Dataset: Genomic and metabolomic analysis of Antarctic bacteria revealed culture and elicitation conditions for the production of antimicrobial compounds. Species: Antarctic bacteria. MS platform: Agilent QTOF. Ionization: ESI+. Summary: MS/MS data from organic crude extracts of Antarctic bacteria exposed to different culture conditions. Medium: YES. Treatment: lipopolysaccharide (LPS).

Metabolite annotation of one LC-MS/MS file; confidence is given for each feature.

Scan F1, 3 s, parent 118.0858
56.0470:35
57.0565:17
58.0645:100 [C3H8N+ loss of C2H4O2]
62.0149:12
62.9812:42
79.9442:8
-> Composition C5H12NO2+; not identified further.

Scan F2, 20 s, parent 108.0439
50.0148:100
51.0108:7
51.0203:27
52.0179:60 [C3H2N+ loss of C3H4O]
53.0021:27 [C3HO+ loss of C3H5N]
53.0380:62 [C4H5+ loss of C2HNO]
53.9966:90 [C2NO+ loss of C4H6]
54.0321:9 [C3H4N+ loss of C3H2O]
61.0064:8
62.0129:12
63.0094:26
65.0249:21
65.0400:30 [C5H5+ loss of HNCO]
66.0041:7
66.0434:22
67.0138:13
67.0416:29
68.0137:5 [C3H2NO+ loss of C3H4]
75.0094:12
78.0352:15 [C5H4N+ loss of CH2O]
80.0497:18 [C5H6N+ loss of CO]
-> C6H6NO+; most likely C6H5NO as [M+H]+. No structure assigned.
Possible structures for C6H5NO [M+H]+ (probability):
5-methylidenepyridin-2-one, C=C1C=CC(=O)N=C1 6%
3-methylidenepyridin-2-one, C=C1C=CC=NC1=O 5%
something else 89%

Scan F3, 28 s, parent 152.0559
50.0133:3
51.0224:29
53.0127:100 [C2HN2+ loss of C3H5N3O]
53.0382:15
53.9960:2
54.0095:4
55.0284:45 [C2H3N2+ loss of C3H3N3O]
55.9343:8
62.0126:2
65.0133:11 [C3HN2+ loss of C2H5N3O]
65.0395:8
65.9990:9
66.9991:5
68.0203:3
69.0085:8 [C2HN2O+ loss of C3H5N3]
69.0436:3
77.0370:3
80.0487:9
81.9559:7
-> Composition C5H6N5O+; not identified further.

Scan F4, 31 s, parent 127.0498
50.0133:9
51.0227:100 [C4H3+ loss of CH4N2O2]
52.0172:53 [C3H2N+ loss of C2H5NO2]
53.0014:45 [C3HO+ loss of C2H6N2O]
55.9339:39
57.9323:4
74.0125:26
99.0232:33
-> C5H7N2O2+; most likely C5H6N2O2 as [M+H]+. No structure assigned.
Possible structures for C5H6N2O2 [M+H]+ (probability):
5-methyl-1H-pyrazole-3-carboxylic acid, Cc1cc(C(=O)O)n[nH]1 49%
3,6-dihydropyridazine-4-carboxylic acid, O=C(O)C1=CCN=NC1 4%
1,6-dihydropyridazine-3-carboxylic acid, O=C(O)C1=NNCC=C1 3%
something else 44%

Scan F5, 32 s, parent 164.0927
50.0143:9
51.0221:16 [C4H3+]
52.0172:34 [C3H2N+]
53.0027:21
53.0121:75 [C2HN2+]
54.0191:51
54.0331:32 [C3H4N+]
55.0284:35 [C2H3N2+]
55.9338:21
56.9646:30
63.0217:16
65.0137:87 [C3HN2+ loss of C4H9N3]
65.9648:15
66.0211:100
67.0299:73 [C3H3N2+ loss of C4H7N3]
68.0480:10 [C4H6N+ loss of C3H4N4]
74.0138:13
77.0161:32
78.9808:13
79.0312:10
79.0408:12
80.0510:50
81.0441:11 [C4H5N2+ loss of C3H5N3]
81.9582:17
82.0397:12 [C3H4N3+ loss of C4H6N2]
91.0499:8
92.0230:23 [C4H2N3+ loss of C3H8N2]
94.0359:45
106.0610:22
119.0573:15
121.0495:9 [C5H5N4+ loss of C2H5N]
-> C7H10N5+; most likely C7H9N5 as [M+H]+. No structure assigned.
Possible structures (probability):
6-dimethylaminopurine, CN(C)c1ncnc2nc[nH]c12 as [M+H]+ 25%
3,9-dimethyladenine, Cn1cnc2c(N)nc[n+](C)c21 as [M]+ 7%
something else 68%

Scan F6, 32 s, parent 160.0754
50.0146:7
51.0229:47 [C4H3+]
52.0307:15
53.0387:3
61.0038:3
63.0240:18 [C5H3+ loss of C5H7NO]
64.0307:5
65.0134:4
65.0378:23 [C5H5+ loss of C5H5NO]
67.0279:4
72.9392:2
74.0151:10
75.0204:8
76.0308:12
77.0385:100 [C6H5+ loss of C4H5NO]
78.0412:5
79.0520:9
89.0378:30 [C7H5+ loss of C3H5NO]
90.0411:4
99.0207:4
101.0340:6
102.0437:2
103.0530:3
104.0568:4
105.0519:4
114.0327:3
115.0510:5
128.0490:4
130.0629:13
140.0452:3
-> Composition C10H10NO+; not identified further.

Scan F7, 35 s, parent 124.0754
50.0166:10
51.0091:25
51.0219:31 [C4H3+ loss of C3H7NO]
52.9540:7
53.0380:100 [C4H5+ loss of C3H5NO]
55.9356:15
57.9859:46
58.9950:27
65.0390:27 [C5H5+ loss of C2H5NO]
67.0168:31 [C4H3O+ loss of C3H7N]
67.0532:16 [C5H7+ loss of C2H3NO]
77.0382:5 [C6H5+ loss of CH5NO]
80.0472:57
81.0331:27 [C5H5O+ loss of C2H5N]
81.0507:26
-> C7H10NO+; most likely C7H9NO as [M+H]+. No structure assigned.
Possible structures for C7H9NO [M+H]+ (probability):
4-amino-2-methylphenol, Cc1cc(N)ccc1O 17%
5-Amino-2-methylphenol, Cc1ccc(N)cc1O 5%
something else 78%

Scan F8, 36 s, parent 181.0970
52.9464:11
55.0043:17
56.0120:9 [C2H2NO+]
56.0484:6 [C3H6N+]
56.9420:5
57.9423:3
65.0386:11 [C5H5+]
68.0480:7 [C4H6N+]
70.0634:100 [C4H8N+]
77.0372:7 [C6H5+]
103.0519:3
-> Composition C9H13N2O2+; not identified further.

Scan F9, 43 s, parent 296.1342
55.0150:40
55.0295:14 [C2H3N2+]
58.0518:11
65.0115:28
66.0205:16
67.0280:34 [C3H3N2+]
67.9817:14
69.0444:36 [C3H5N2+]
71.0105:43
71.0599:91 [C3H7N2+]
77.0108:13
79.0267:31
81.0436:17 [C4H5N2+]
82.0395:11 [C3H4N3+]
83.0630:24
83.9518:34
93.0304:52
93.0422:21
94.0398:60 [C4H4N3+]
97.9326:13
98.9042:24
103.0521:18
106.0361:26
107.0347:23
108.0412:14
110.0714:12 [C5H8N3+]
111.0757:10
119.0039:12
120.0436:91 [C7H6NO+]
121.0502:100
122.0590:74 [C7H8NO+]
135.0614:13
148.0601:15
162.0775:9 [C7H8N5+]
164.0885:16
165.0953:13
-> C12H17N5O4, seen as [M+H]+; assigned to N6,N6-Dimethyladenosine, CN(C)c1ncnc2c1ncn2C1OC(CO)C(O)C1O.
Possible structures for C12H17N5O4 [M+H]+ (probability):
N6,N6-Dimethyladenosine, CN(C)c1ncnc2c1ncn2C1OC(CO)C(O)C1O 97%
something else 3%

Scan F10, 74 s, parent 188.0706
51.0223:11 [C4H3+]
52.0169:3
52.0311:9
56.9405:3
62.0142:10
63.0234:28 [C5H3+]
64.0184:5 [C4H2N+]
64.0300:4
65.0382:40 [C5H5+]
66.0413:8
67.0398:5
74.0163:7
75.0249:6
76.0277:6
77.0373:32 [C6H5+]
86.0110:3
88.0285:6
89.0373:100 [C7H5+ loss of C4H5NO2]
90.0449:16
91.0535:36 [C7H7+ loss of C4H3NO2]
101.0261:3
101.0396:4
102.0446:9
103.0561:5
105.0423:3
113.0349:3
115.0549:58 [C9H7+ loss of C2H3NO2]
116.0543:6
117.0553:14
130.0654:4
133.0832:4
134.0617:3
140.0487:12 [C10H6N+ loss of CH4O2]
141.0539:11
142.0658:2
163.0527:4
-> Composition C11H10NO2+; not identified further.

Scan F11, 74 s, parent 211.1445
51.0233:27 [C4H3+]
53.0395:26 [C4H5+]
53.0495:5
54.0341:19 [C3H4N+]
54.9836:18
68.0513:8
70.0655:100 [C4H8N+]
77.0374:52 [C6H5+]
78.0405:12
81.0277:7
81.9455:6
103.0560:21
114.0443:21
-> C11H19N2O2+; most likely C11H18N2O2 as [M+H]+. No structure assigned. Class: Carboxylic acids and derivatives.
Possible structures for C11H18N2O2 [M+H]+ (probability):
Cyclo(proline-leucine), CC(C)CC1NC(=O)C2CCCN2C1=O 49%
something else 51%

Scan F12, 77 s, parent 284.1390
51.0227:17 [C4H3+]
54.0317:3
70.0630:6
77.0386:100 [C6H5+]
78.0432:3
93.0347:3
94.0666:4
95.0669:6
102.0449:4
103.0538:47 [C8H7+]
104.0445:3
115.0530:8 [C9H7+]
117.0561:3
118.0598:3
127.0589:3
128.0609:2
130.0653:52 [C9H8N+]
131.0670:3
168.0814:2
-> [M+H]+ of C16H17N3O2. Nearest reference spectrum cyclo(L-Trp-L-Pro), [nH]1cc(CC2NC(=O)C3CCCN3C2=O)c2ccccc12; the fit is partial, so an isomer is as likely.

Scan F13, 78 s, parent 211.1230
51.0224:27 [C4H3+]
57.0562:16
64.0293:7
65.0238:7
70.0656:23 [C4H8N+]
75.0224:12
76.0303:9
77.0381:73 [C6H5+]
78.0458:17
82.0624:6
86.0141:8
88.0288:20
89.0384:28 [C7H5+]
91.0527:10 [C7H7+]
97.0393:7
101.0374:41 [C8H5+]
102.0464:14
103.0557:8
113.0347:13
114.0455:25
115.0543:49 [C9H7+ loss of C5H8N2]
116.0551:17
117.0581:14
126.0436:25
127.0528:100 [C10H7+ loss of C4H8N2]
128.0515:66
129.0591:20
130.0609:15
140.0498:36 [C10H6N+ loss of C4H9N]
141.0527:7
153.0565:21
154.0643:82 [C11H8N+ loss of C3H7N]
155.0708:16
167.0628:8
179.0627:13
181.0761:14 [C12H9N2+ loss of C2H6]
-> C14H15N2+; most likely C14H14N2 as [M+H]+. No structure assigned.
Possible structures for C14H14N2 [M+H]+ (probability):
1-propyl-9H-pyrido[3,4-b]indole, CCCc1nccc2c1[nH]c1ccccc12 41%
something else 59%

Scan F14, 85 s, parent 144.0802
50.0162:27
51.0229:80 [C4H3+ loss of C6H7N]
61.0065:9
62.0132:17
63.0227:100 [C5H3+ loss of C5H7N]
64.0309:19
65.0374:47 [C5H5+ loss of C5H5N]
74.0148:30
75.0241:20
77.0371:11 [C6H5+ loss of C4H5N]
78.0450:6
89.0376:84 [C7H5+ loss of C3H5N]
90.0430:8
91.0547:15 [C7H7+ loss of C3H3N]
102.0310:13
102.0426:13
102.0546:4
114.0417:25
115.0549:14 [C9H7+ loss of CH3N]
-> Composition C10H10N+; not identified further.

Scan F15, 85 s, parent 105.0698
50.0145:100
51.0225:55 [C4H3+ loss of C4H6]
51.0809:3
52.0276:4
61.0076:7
63.0214:16 [C5H3+ loss of C3H6]
74.0136:30
75.0202:4
-> Composition C8H9+; not identified further.

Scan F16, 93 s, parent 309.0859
53.0385:16 [C4H5+]
55.0160:14 [C3H3O+]
77.0368:54 [C6H5+]
86.0584:16
89.0394:32 [C7H5+]
91.0534:17 [C7H7+]
101.0368:28 [C8H5+]
115.0547:21 [C9H7+]
116.0577:18
121.0899:15
126.0311:16
127.0504:25 [C5H7N2O2+]
128.0492:27 [C9H6N+]
136.0720:28
140.0482:27 [C10H6N+]
143.0558:17
150.0436:36
151.0543:39 [C12H7+]
152.0596:24
163.0525:15 [C13H7+]
166.0622:21
176.0516:23
177.0553:77 [C10H9O3+]
178.0610:66
179.0741:28
180.0772:30
189.0568:18
190.0608:18
191.0704:24
192.0709:15
203.0590:40
204.0674:29
205.0751:100 [C14H9N2+]
206.0809:60
215.0595:16
216.0654:32 [C12H10NO3+ loss of C5H3NO]
-> C17H13N2O4+; most likely C17H12N2O4 as [M+H]+. No structure assigned.
Possible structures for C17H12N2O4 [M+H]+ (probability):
Flazin, O=C(O)c1cc2c([nH]c3ccccc32)c(-c2ccc(CO)o2)n1 36%
O=C(O)C(=Cc1c[nH]c2ncccc12)c1ccc2c(c1)OCO2 4%
something else 60%

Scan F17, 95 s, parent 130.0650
50.0143:55
51.0229:100 [C4H3+ loss of C5H5N]
52.0244:16
53.0371:2
61.0068:11
62.0130:12
63.0215:10 [C5H3+ loss of C4H5N]
74.0136:6
75.0194:4
77.0357:5
86.0144:6
87.0206:2
-> Putatively Quinoline (C9H7N, [M+H]+): c1ccc2ncccc2c1

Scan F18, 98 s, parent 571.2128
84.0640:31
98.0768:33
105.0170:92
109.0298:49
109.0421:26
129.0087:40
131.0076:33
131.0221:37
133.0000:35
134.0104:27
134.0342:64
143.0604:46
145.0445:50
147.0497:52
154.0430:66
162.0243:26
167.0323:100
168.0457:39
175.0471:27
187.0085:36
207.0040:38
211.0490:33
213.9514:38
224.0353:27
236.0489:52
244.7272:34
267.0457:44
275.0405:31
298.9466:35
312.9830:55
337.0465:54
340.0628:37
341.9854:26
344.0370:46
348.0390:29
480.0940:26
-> No confident match or formula.
